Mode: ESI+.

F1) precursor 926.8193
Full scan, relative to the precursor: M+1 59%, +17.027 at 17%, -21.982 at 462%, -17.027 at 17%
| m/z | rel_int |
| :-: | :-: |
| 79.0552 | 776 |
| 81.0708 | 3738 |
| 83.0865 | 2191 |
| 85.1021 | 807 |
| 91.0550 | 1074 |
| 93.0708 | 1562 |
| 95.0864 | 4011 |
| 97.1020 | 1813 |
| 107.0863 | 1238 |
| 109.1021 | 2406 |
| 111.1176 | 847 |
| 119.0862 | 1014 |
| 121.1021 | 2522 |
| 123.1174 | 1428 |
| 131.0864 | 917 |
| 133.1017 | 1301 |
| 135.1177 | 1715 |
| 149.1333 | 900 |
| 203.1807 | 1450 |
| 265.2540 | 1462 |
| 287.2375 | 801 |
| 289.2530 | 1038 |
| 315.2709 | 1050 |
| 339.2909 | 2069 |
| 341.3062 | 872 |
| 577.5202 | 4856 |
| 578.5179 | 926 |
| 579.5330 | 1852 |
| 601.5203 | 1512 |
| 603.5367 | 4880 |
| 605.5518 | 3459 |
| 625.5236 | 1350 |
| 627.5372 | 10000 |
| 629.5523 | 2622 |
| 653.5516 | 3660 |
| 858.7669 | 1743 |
Ion C59H108NO6+, likely [M+NH4]+ of C59H104O6; structure open. Class: Glycerolipids. tR 1142 s. Energy setting: 25.
Peak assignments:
79.0552 C6H7+
81.0708 C6H9+
83.0865 C6H11+
85.1021 C6H13+
91.0550 C7H7+
93.0708 C7H9+
95.0864 C7H11+
97.1020 C7H13+
107.0863 C8H11+
109.1021 C8H13+
111.1176 C8H15+
119.0862 C9H11+
123.1174 C9H15+
131.0864 C10H11+
133.1017 C10H13+
135.1177 C10H15+
149.1333 C11H17+
203.1807 C15H23+
265.2540 C18H33O+
315.2709 C22H35O+
339.2909 C21H39O3+
578.5179 C36H68NO4+
625.5236 C41H69O4+
627.5372 C41H71O4+

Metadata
Mass spectrometer: Thermo Q Exactive Plus Orbitrap
Run type: pooled QC
Method: positive mode, reversed phase C18
This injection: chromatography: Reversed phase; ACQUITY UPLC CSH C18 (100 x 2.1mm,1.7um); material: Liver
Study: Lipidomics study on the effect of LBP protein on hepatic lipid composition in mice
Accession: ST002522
